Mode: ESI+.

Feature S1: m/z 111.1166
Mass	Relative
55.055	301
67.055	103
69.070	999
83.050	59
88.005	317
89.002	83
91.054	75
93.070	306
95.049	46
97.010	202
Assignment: Ion formula C8H15+; adduct and structure open. May be an in-source fragment. Confidence 1.00. RT 8.7 min.
Annotated peaks: 69.070: C5H9+ loss of C3H6; 67.055: C5H7+ loss of C3H8; 55.055: C4H7+ loss of C4H8

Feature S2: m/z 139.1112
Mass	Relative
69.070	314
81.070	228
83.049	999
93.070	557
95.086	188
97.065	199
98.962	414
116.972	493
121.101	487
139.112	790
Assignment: Ion formula C9H15O+; adduct and structure open. Confidence 1.00. RT 9.1 min.
Annotated peaks: 139.112: C9H15O+ (precursor); 121.101: C9H13+ loss of H2O; 97.065: C6H9O+ loss of C3H6; 95.086: C7H11+ loss of C2H4O; 93.070: C7H9+ loss of C2H6O; 83.049: C5H7O+ loss of C4H8; 81.070: C6H9+ loss of C3H6O; 69.070: C5H9+ loss of C4H6O

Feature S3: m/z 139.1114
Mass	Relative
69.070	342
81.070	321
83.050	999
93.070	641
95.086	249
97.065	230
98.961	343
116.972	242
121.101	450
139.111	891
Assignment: Ion formula C9H15O+; adduct and structure open. Confidence 1.00. RT 8.5 min.
Chance of each structure for C9H14O [M+H]+: 0.15 2,4-Nonadienal, CCCCC=CC=CC=O; 0.10 Isophorone, CC1=CC(=O)CC(C)(C)C1; 0.04 CC(C)C1C=CC(=O)CC1; 0.71 not listed
Annotated peaks: 139.111: C9H15O+ (precursor); 121.101: C9H13+ loss of H2O; 97.065: C6H9O+ loss of C3H6; 95.086: C7H11+ loss of C2H4O; 93.070: C7H9+ loss of C2H6O; 83.050: C5H7O+ loss of C4H8; 81.070: C6H9+ loss of C3H6O; 69.070: C5H9+ loss of C4H6O

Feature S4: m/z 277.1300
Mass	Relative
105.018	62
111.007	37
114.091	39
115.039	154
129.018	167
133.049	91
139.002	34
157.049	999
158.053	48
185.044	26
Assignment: Putatively Triethyl citrate (C12H20O7, [M+H]+): CCOC(=O)CC(O)(CC(=O)OCC)C(=O)OCC. RT 8.6 min.
Annotated peaks: 157.049: C7H9O4+; 133.049: C5H9O4+; 129.018: C5H5O4+; 115.039: C5H7O3+; 111.007: C5H3O3+; 105.018: C3H5O4+

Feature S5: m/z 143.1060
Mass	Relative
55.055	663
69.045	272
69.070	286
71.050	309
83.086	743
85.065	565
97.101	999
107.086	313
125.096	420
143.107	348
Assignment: Ion C8H15O2+, likely [M+H]+ of C8H14O2; structure open. Confidence 0.80. RT 8.6 min.
Annotated peaks: 143.107: C8H15O2+ (precursor); 125.096: C8H13O+ loss of H2O; 107.086: C8H11+ loss of 2 H2O; 97.101: C7H13+ loss of CH2O2; 85.065: C5H9O+ loss of C3H6O; 83.086: C6H11+ loss of C2H4O2; 71.050: C4H7O+ loss of C4H8O; 69.070: C5H9+ loss of C3H6O2; 55.055: C4H7+ loss of C4H8O2

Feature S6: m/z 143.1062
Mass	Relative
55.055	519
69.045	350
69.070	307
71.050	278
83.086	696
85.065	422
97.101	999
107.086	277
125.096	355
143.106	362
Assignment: Ion C8H15O2+, likely [M+H]+ of C8H14O2; structure open. Confidence 0.79. RT 9.0 min.
Annotated peaks: 143.106: C8H15O2+ (precursor); 125.096: C8H13O+ loss of H2O; 107.086: C8H11+ loss of 2 H2O; 97.101: C7H13+ loss of CH2O2; 85.065: C5H9O+ loss of C3H6O; 83.086: C6H11+ loss of C2H4O2; 71.050: C4H7O+ loss of C4H8O; 69.070: C5H9+ loss of C3H6O2; 55.055: C4H7+ loss of C4H8O2

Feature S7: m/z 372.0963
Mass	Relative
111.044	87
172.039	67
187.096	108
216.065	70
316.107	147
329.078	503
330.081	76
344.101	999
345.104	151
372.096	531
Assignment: Ion C21H14N3O4+, likely [M+H]+ of C21H13N3O4; structure open. Confidence 0.96. RT 8.8 min.
Chance of each structure for C21H13N3O4 [M+H]+: 0.09 CN1C(=O)C2(c3ccccc31)c1c(c3ccccc3oc1=O)OC(=N)C2C#N; 0.07 Cc1cccc2c1NC(=O)C21C(C#N)=C(N)Oc2c1c(=O)oc1ccccc21; 0.84 not listed
Annotated peaks: 372.096: C21H14N3O4+ (precursor); 344.101: C20H14N3O3+ loss of CO; 316.107: C19H14N3O2+ loss of C2O2; 172.039: C10H6NO2+

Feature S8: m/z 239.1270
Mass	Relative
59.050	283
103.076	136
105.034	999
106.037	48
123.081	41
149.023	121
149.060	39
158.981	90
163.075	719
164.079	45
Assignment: Ion C13H19O4+, likely [M+H]+ of C13H18O4; structure open. Confidence 0.98. RT 8.6 min.
Chance of each structure for C13H18O4 [M+H]+: 0.14 2-[2-(2-methoxyethoxy)ethoxy]-1-phenylethanone, COCCOCCOCC(=O)c1ccccc1; 0.09 1-(2-hydroxypropoxy)propan-2-yl benzoate, CC(O)COCC(C)OC(=O)c1ccccc1; 0.77 not listed
Annotated peaks: 163.075: C10H11O2+ loss of C3H8O2; 123.081: C8H11O+; 105.034: C7H5O+; 103.076: C5H11O2+; 59.050: C3H7O+

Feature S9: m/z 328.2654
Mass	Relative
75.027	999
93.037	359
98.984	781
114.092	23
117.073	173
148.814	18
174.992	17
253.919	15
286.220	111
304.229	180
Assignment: Not annotated. RT 8.4 min.

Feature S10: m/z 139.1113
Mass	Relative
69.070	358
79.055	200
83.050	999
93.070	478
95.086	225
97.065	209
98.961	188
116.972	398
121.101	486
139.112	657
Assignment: Ion formula C9H15O+; adduct and structure open. Confidence 1.00. RT 8.9 min.
Chance of each structure for C9H14O [M+H]+: 0.15 2,4-Nonadienal, CCCCC=CC=CC=O; 0.10 Isophorone, CC1=CC(=O)CC(C)(C)C1; 0.04 CC(C)C1C=CC(=O)CC1; 0.71 not listed
Annotated peaks: 139.112: C9H15O+ (precursor); 121.101: C9H13+ loss of H2O; 97.065: C6H9O+ loss of C3H6; 95.086: C7H11+ loss of C2H4O; 93.070: C7H9+ loss of C2H6O; 83.050: C5H7O+ loss of C4H8; 79.055: C6H7+ loss of C3H8O; 69.070: C5H9+ loss of C4H6O

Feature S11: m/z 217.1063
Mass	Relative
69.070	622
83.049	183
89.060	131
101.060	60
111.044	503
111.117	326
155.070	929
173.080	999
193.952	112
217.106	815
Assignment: Ion formula C10H17O5+; adduct and structure open. Confidence 0.93. RT 8.9 min.
Annotated peaks: 217.106: C10H17O5+ (precursor); 173.080: C8H13O4+ loss of C2H4O; 155.070: C8H11O3+ loss of C2H6O2; 111.117: C8H15+; 111.044: C6H7O2+; 101.060: C5H9O2+; 89.060: C4H9O2+; 83.049: C5H7O+; 69.070: C5H9+

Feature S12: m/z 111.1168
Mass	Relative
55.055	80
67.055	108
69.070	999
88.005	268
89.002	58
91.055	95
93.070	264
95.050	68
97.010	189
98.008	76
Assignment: Ion formula C8H15+; adduct and structure open. May be an in-source fragment. Confidence 1.00. RT 8.4 min.
Annotated peaks: 69.070: C5H9+ loss of C3H6; 67.055: C5H7+ loss of C3H8; 55.055: C4H7+ loss of C4H8

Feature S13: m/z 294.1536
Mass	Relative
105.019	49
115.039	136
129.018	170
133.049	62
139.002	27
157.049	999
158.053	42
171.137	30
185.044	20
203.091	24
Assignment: Neutral formula C12H20O7 ([M+NH4]+); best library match Triethyl citrate, SMILES CCOC(=O)CC(O)(CC(=O)OCC)C(=O)OCC. RT 8.5 min.
Annotated peaks: 203.091: C9H15O5+ loss of C3H9NO2; 157.049: C7H9O4+; 133.049: C5H9O4+; 129.018: C5H5O4+; 115.039: C5H7O3+; 105.019: C3H5O4+

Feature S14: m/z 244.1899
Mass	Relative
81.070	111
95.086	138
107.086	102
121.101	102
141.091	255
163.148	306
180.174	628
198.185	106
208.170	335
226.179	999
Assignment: Ion formula C13H26NO3+; adduct and structure open. Confidence 1.00. RT 8.6 min.
Annotated peaks: 226.179: C13H24NO2+ loss of H2O; 208.170: C13H22NO+ loss of 2 H2O; 198.185: C12H24NO+ loss of CH2O2; 180.174: C12H22N+ loss of CH2O2 + H2O; 163.148: C12H19+ loss of CH7NO3; 141.091: C8H13O2+; 121.101: C9H13+; 107.086: C8H11+; 95.086: C7H11+; 81.070: C6H9+

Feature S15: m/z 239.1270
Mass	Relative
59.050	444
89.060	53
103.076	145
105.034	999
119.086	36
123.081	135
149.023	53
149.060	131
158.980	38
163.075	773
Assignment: Ion C13H19O4+, likely [M+H]+ of C13H18O4; structure open. Confidence 0.98. RT 8.8 min.
Chance of each structure for C13H18O4 [M+H]+: 0.14 2-[2-(2-methoxyethoxy)ethoxy]-1-phenylethanone, COCCOCCOCC(=O)c1ccccc1; 0.09 1-(2-hydroxypropoxy)propan-2-yl benzoate, CC(O)COCC(C)OC(=O)c1ccccc1; 0.77 not listed
Annotated peaks: 163.075: C10H11O2+ loss of C3H8O2; 149.060: C9H9O2+ loss of C4H10O2; 123.081: C8H11O+; 105.034: C7H5O+; 103.076: C5H11O2+; 89.060: C4H9O2+; 59.050: C3H7O+

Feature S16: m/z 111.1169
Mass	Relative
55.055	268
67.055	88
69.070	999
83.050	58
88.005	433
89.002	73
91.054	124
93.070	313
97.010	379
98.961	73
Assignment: Ion formula C8H15+; adduct and structure open. May be an in-source fragment. Confidence 1.00. RT 8.5 min.
Annotated peaks: 69.070: C5H9+ loss of C3H6; 67.055: C5H7+ loss of C3H8; 55.055: C4H7+ loss of C4H8

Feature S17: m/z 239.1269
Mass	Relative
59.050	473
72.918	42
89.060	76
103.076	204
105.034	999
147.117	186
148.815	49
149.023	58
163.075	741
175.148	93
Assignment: Ion C13H19O4+, likely [M+H]+ of C13H18O4; structure open. Confidence 0.98. RT 9.0 min.
Chance of each structure for C13H18O4 [M+H]+: 0.14 2-[2-(2-methoxyethoxy)ethoxy]-1-phenylethanone, COCCOCCOCC(=O)c1ccccc1; 0.09 1-(2-hydroxypropoxy)propan-2-yl benzoate, CC(O)COCC(C)OC(=O)c1ccccc1; 0.77 not listed
Annotated peaks: 163.075: C10H11O2+ loss of C3H8O2; 147.117: C11H15+ loss of C2H4O4; 105.034: C7H5O+; 103.076: C5H11O2+; 89.060: C4H9O2+; 59.050: C3H7O+

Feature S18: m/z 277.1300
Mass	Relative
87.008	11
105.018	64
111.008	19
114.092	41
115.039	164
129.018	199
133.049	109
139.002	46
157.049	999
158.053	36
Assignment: [M+H]+, C12H20O7, CCOC(=O)C(O)(CC(=O)OCC)CC(=O)OCC, Triethyl citrate [level 2]. RT 9.0 min.
Annotated peaks: 157.049: C7H9O4+; 133.049: C5H9O4+; 129.018: C5H5O4+; 115.039: C5H7O3+; 111.008: C5H3O3+; 105.018: C3H5O4+; 87.008: C3H3O3+

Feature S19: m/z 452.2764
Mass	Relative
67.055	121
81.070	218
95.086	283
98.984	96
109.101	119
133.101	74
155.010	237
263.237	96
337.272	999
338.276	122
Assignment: Ion formula C21H43NO7P+; adduct and structure open. Class: Glycerophospholipids. Confidence 0.98. RT 8.8 min.
Annotated peaks: 263.237: C18H31O+; 155.010: C3H8O5P+; 133.101: C10H13+; 109.101: C8H13+; 98.984: H4O4P+; 95.086: C7H11+; 81.070: C6H9+; 67.055: C5H7+

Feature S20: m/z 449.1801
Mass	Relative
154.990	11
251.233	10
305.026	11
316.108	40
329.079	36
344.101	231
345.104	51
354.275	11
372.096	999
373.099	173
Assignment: Ion formula C27H26N2NaO3+; adduct and structure open. This ion alone may not settle the call. Confidence 0.93. RT 8.9 min.
Annotated peaks: 344.101: C23H15NNaO+; 316.108: C22H15NNa+

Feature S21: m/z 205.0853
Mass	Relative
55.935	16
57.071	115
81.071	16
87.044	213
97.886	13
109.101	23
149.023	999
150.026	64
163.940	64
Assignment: Ion formula C12H13O3+; adduct and structure open. Confidence 1.00. RT 9.0 min.
Annotated peaks: 149.023: C8H5O3+ loss of C4H8; 87.044: C4H7O2+; 57.071: C4H9+

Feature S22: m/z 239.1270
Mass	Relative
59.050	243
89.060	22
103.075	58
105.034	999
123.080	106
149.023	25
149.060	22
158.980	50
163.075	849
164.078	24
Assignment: Ion C13H19O4+, likely [M+H]+ of C13H18O4; structure open. Confidence 0.98. RT 8.5 min.
Chance of each structure for C13H18O4 [M+H]+: 0.14 2-[2-(2-methoxyethoxy)ethoxy]-1-phenylethanone, COCCOCCOCC(=O)c1ccccc1; 0.09 1-(2-hydroxypropoxy)propan-2-yl benzoate, CC(O)COCC(C)OC(=O)c1ccccc1; 0.77 not listed
Annotated peaks: 163.075: C10H11O2+ loss of C3H8O2; 123.080: C8H11O+; 105.034: C7H5O+; 103.075: C5H11O2+; 59.050: C3H7O+

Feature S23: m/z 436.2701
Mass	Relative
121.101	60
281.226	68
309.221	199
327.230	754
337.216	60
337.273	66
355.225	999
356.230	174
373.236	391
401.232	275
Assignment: Ion C24H38NO6+, likely [M+NH4]+ of C24H34O6; structure open. Confidence 0.94. RT 8.9 min.
Chance of each structure for C24H34O6 [M+NH4]+: 0.41 CC(C)C1=CC23CCC4C(C)(C(=O)O)CCCC4(C)C2CC1C(C(=O)O)C3C(=O)O; 0.11 CC(C)C1=CC23CCC4C(C)(C(=O)O)CCCC4(C)C2CC1C(OC=O)C3C(=O)O; 0.07 CC(C)C12C=C3C(CC4C(C)(C(=O)O)CCCC4(C)C3CC1)C(C(=O)O)C2C(=O)O; 0.04 CC(C)C1=CC23CCC4C(C)(C(=O)O)CCCC4(C)C2CC1C(OC=O)C3OC=O; 0.03 O=C(O)C1(CCCCCc2cc(O)c(O)cc2CCCCCC2(C(=O)O)CC2)CC1; 0.34 not listed
Annotated peaks: 401.232: C24H33O5+ loss of H2O + NH3; 373.236: C23H33O4+ loss of CH5NO2; 355.225: C23H31O3+ loss of CH7NO3; 337.273: C21H37O3+ loss of C3HNO3; 337.216: C23H29O2+ loss of CH9NO4; 327.230: C22H31O2+; 309.221: C22H29O+; 281.226: C21H29+; 121.101: C9H13+

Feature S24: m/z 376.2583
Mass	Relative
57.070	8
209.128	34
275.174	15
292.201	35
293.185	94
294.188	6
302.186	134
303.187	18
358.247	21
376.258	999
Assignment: Ion formula C21H34N3O3+; adduct and structure open. Confidence 0.93. RT 9.0 min.
Annotated peaks: 376.258: C21H34N3O3+ (precursor); 358.247: C21H32N3O2+ loss of H2O; 302.186: C17H24N3O2+ loss of C4H10O; 293.185: C16H25N2O3+ loss of C5H9N; 292.201: C16H26N3O2+ loss of C5H8O; 275.174: C16H23N2O2+; 209.128: C11H17N2O2+; 57.070: C4H9+

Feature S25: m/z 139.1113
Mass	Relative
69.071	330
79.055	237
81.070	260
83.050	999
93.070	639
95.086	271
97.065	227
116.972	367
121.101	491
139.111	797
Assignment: Ion formula C9H15O+; adduct and structure open. Confidence 1.00. RT 8.3 min.
Chance of each structure for C9H14O [M+H]+: 0.15 2,4-Nonadienal, CCCCC=CC=CC=O; 0.10 Isophorone, CC1=CC(=O)CC(C)(C)C1; 0.04 CC(C)C1C=CC(=O)CC1; 0.71 not listed
Annotated peaks: 139.111: C9H15O+ (precursor); 121.101: C9H13+ loss of H2O; 97.065: C6H9O+ loss of C3H6; 95.086: C7H11+ loss of C2H4O; 93.070: C7H9+ loss of C2H6O; 83.050: C5H7O+ loss of C4H8; 81.070: C6H9+ loss of C3H6O; 79.055: C6H7+ loss of C3H8O; 69.071: C5H9+ loss of C4H6O

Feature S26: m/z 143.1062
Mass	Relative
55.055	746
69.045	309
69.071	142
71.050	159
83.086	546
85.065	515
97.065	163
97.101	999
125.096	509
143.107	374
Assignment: Ion C8H15O2+, likely [M+H]+ of C8H14O2; structure open. Confidence 0.78. RT 8.8 min.
Annotated peaks: 143.107: C8H15O2+ (precursor); 125.096: C8H13O+ loss of H2O; 97.101: C7H13+ loss of CH2O2; 97.065: C6H9O+ loss of C2H6O; 85.065: C5H9O+ loss of C3H6O; 83.086: C6H11+ loss of C2H4O2; 71.050: C4H7O+ loss of C4H8O; 69.071: C5H9+ loss of C3H6O2; 55.055: C4H7+ loss of C4H8O2

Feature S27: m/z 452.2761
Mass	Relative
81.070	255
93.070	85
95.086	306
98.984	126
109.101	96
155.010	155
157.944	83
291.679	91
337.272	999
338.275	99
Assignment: Ion formula C21H43NO7P+; adduct and structure open. Confidence 0.98. RT 8.4 min.
Annotated peaks: 155.010: C3H8O5P+; 109.101: C8H13+; 98.984: H4O4P+; 95.086: C7H11+; 93.070: C7H9+; 81.070: C6H9+

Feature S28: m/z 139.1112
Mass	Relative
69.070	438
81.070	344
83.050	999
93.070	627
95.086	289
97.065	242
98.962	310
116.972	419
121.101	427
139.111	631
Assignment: Ion formula C9H15O+; adduct and structure open. Confidence 1.00. RT 8.7 min.
Chance of each structure for C9H14O [M+H]+: 0.15 2,4-Nonadienal, CCCCC=CC=CC=O; 0.10 Isophorone, CC1=CC(=O)CC(C)(C)C1; 0.04 CC(C)C1C=CC(=O)CC1; 0.71 not listed
Annotated peaks: 139.111: C9H15O+ (precursor); 121.101: C9H13+ loss of H2O; 97.065: C6H9O+ loss of C3H6; 95.086: C7H11+ loss of C2H4O; 93.070: C7H9+ loss of C2H6O; 83.050: C5H7O+ loss of C4H8; 81.070: C6H9+ loss of C3H6O; 69.070: C5H9+ loss of C4H6O

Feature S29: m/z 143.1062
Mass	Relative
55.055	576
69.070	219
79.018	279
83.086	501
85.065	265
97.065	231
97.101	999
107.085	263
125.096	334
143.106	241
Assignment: Ion C8H15O2+, likely [M+H]+ of C8H14O2; structure open. Confidence 0.96. RT 8.5 min.
Chance of each structure for C8H14O2 [M+H]+: 0.15 CCCC1CCCC(=O)O1; 0.07 Cyclohexyl acetate, CC(=O)OC1CCCCC1; 0.03 hex-2-enyl acetate, CCCC=CCOC(C)=O; 0.75 not listed
Annotated peaks: 143.106: C8H15O2+ (precursor); 125.096: C8H13O+ loss of H2O; 107.085: C8H11+ loss of 2 H2O; 97.101: C7H13+ loss of CH2O2; 97.065: C6H9O+ loss of C2H6O; 85.065: C5H9O+ loss of C3H6O; 83.086: C6H11+ loss of C2H4O2; 69.070: C5H9+ loss of C3H6O2; 55.055: C4H7+ loss of C4H8O2

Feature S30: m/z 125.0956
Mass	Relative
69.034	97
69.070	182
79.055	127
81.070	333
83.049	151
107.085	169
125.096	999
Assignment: Ion formula C8H13O+; adduct and structure open. Confidence 0.99. RT 9.1 min.
Annotated peaks: 125.096: C8H13O+ (precursor); 107.085: C8H11+ loss of H2O; 83.049: C5H7O+ loss of C3H6; 81.070: C6H9+ loss of C2H4O; 79.055: C6H7+ loss of C2H6O; 69.070: C5H9+ loss of C3H4O; 69.034: C4H5O+ loss of C4H8

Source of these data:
Organisms in the study include: Bacteria, Fungi
MS platform: Q Exactive Plus
Sample: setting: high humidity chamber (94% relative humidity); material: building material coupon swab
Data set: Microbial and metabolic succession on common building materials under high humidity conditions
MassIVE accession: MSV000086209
